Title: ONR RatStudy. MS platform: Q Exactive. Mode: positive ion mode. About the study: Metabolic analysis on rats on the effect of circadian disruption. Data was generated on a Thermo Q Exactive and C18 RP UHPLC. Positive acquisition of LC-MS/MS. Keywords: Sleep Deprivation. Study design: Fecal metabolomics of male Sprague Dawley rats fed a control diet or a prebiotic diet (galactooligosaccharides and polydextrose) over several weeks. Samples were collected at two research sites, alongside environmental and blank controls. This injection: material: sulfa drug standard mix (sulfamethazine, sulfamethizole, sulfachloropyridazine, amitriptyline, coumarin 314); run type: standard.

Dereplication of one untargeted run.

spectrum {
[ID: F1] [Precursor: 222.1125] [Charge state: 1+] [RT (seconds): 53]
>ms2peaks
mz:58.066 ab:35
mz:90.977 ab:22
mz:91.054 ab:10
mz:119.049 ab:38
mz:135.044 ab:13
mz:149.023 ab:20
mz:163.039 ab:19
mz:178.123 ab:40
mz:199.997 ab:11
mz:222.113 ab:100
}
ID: The ion is C12H16NO3+.
Chance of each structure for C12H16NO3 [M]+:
- C[N+](C)(C)CC(=O)c1ccc(C(=O)O)cc1 (in silico), p=9%
- C[N+](C)(C)C(C(=O)O)C(=O)c1ccccc1 (in silico), p=7%
- something else, p=84%
Annotated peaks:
- 222.113 = C12H16NO3+ (precursor)
- 178.123 = C11H16NO+
- 163.039 = C9H7O3+
- 149.023 = C8H5O3+
- 135.044 = C8H7O2+
- 119.049 = C8H7O+
- 91.054 = C7H7+
- 58.066 = C3H8N+

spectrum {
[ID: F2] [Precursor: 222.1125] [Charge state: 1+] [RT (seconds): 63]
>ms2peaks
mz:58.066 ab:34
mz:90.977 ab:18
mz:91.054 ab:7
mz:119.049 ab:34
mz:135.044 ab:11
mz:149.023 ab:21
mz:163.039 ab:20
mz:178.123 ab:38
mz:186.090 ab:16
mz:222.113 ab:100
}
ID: The ion is C12H16NO3+.
Chance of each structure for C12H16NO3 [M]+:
- C[N+](C)(C)CC(=O)c1ccc(C(=O)O)cc1 (in silico), p=9%
- C[N+](C)(C)C(C(=O)O)C(=O)c1ccccc1 (in silico), p=7%
- something else, p=84%
Annotated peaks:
- 222.113 = C12H16NO3+ (precursor)
- 186.090 = C12H12NO+
- 178.123 = C11H16NO+
- 163.039 = C9H7O3+
- 149.023 = C8H5O3+
- 135.044 = C8H7O2+
- 119.049 = C8H7O+
- 91.054 = C7H7+
- 58.066 = C3H8N+

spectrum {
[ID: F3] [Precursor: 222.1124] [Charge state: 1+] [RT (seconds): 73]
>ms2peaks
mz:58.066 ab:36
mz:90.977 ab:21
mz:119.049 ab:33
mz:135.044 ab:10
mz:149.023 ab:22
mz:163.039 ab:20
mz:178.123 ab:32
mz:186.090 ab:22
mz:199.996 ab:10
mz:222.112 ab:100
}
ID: The ion is C12H16NO3+.
Chance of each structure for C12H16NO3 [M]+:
- C[N+](C)(C)CC(=O)c1ccc(C(=O)O)cc1 (in silico), p=9%
- C[N+](C)(C)C(C(=O)O)C(=O)c1ccccc1 (in silico), p=7%
- something else, p=84%
Annotated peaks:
- 222.112 = C12H16NO3+ (precursor)
- 186.090 = C12H12NO+
- 178.123 = C11H16NO+
- 163.039 = C9H7O3+
- 149.023 = C8H5O3+
- 135.044 = C8H7O2+
- 119.049 = C8H7O+
- 58.066 = C3H8N+

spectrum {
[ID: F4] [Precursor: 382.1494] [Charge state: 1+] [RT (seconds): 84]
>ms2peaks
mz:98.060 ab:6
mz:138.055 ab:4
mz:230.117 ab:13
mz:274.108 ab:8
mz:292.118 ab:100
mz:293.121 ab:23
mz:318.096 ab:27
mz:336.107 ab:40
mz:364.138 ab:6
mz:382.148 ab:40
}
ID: Tentative composition C18H24NO8+.
Annotated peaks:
- 382.148 = C18H24NO8+ (precursor)
- 364.138 = C18H22NO7+
- 336.107 = C16H18NO7+
- 318.096 = C16H16NO6+
- 292.118 = C15H18NO5+
- 274.108 = C15H16NO4+
- 230.117 = C14H16NO2+
- 138.055 = C7H8NO2+
- 98.060 = C5H8NO+

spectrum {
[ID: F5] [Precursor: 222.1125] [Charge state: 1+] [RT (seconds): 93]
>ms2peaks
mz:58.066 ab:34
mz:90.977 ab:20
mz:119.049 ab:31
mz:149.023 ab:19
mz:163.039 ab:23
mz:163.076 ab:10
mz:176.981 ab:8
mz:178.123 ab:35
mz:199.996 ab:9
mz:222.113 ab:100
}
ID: The ion is C12H16NO3+.
Chance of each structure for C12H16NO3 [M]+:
- C[N+](C)(C)CC(=O)c1ccc(C(=O)O)cc1 (in silico), p=9%
- C[N+](C)(C)C(C(=O)O)C(=O)c1ccccc1 (in silico), p=7%
- something else, p=84%
Annotated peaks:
- 222.113 = C12H16NO3+ (precursor)
- 178.123 = C11H16NO+
- 163.076 = C10H11O2+
- 163.039 = C9H7O3+
- 149.023 = C8H5O3+
- 119.049 = C8H7O+
- 58.066 = C3H8N+

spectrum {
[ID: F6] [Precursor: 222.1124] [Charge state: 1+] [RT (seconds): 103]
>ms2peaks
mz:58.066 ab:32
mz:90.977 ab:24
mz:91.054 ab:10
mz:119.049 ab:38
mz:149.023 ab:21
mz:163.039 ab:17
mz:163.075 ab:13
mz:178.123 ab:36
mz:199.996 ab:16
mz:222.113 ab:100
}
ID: The ion is C12H16NO3+.
Chance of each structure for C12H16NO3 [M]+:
- C[N+](C)(C)CC(=O)c1ccc(C(=O)O)cc1 (in silico), p=9%
- C[N+](C)(C)C(C(=O)O)C(=O)c1ccccc1 (in silico), p=7%
- something else, p=84%
Annotated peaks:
- 222.113 = C12H16NO3+ (precursor)
- 178.123 = C11H16NO+
- 163.075 = C10H11O2+
- 163.039 = C9H7O3+
- 149.023 = C8H5O3+
- 119.049 = C8H7O+
- 91.054 = C7H7+
- 58.066 = C3H8N+

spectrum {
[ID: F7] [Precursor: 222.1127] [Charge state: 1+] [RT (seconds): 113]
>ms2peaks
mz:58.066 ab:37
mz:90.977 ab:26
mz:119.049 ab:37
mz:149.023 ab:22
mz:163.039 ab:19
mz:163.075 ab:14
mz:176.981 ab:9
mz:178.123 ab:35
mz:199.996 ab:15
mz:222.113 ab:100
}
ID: The ion is C12H16NO3+.
Chance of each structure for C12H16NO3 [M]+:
- C[N+](C)(C)CC(=O)c1ccc(C(=O)O)cc1 (in silico), p=9%
- C[N+](C)(C)C(C(=O)O)C(=O)c1ccccc1 (in silico), p=7%
- something else, p=84%
Annotated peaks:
- 222.113 = C12H16NO3+ (precursor)
- 178.123 = C11H16NO+
- 163.075 = C10H11O2+
- 163.039 = C9H7O3+
- 149.023 = C8H5O3+
- 119.049 = C8H7O+
- 58.066 = C3H8N+

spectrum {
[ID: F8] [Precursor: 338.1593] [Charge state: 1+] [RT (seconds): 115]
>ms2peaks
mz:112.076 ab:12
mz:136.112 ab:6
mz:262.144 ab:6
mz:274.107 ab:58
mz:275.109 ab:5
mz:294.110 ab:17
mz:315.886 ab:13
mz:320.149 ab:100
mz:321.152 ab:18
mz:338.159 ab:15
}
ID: Ion C17H24NO6+, likely [M+H]+ of C17H23NO6; structure open.
Annotated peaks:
- 338.159 = C17H24NO6+ (precursor)
- 320.149 = C17H22NO5+
- 274.107 = C15H16NO4+
- 262.144 = C15H20NO3+
- 136.112 = C9H14N+
- 112.076 = C6H10NO+
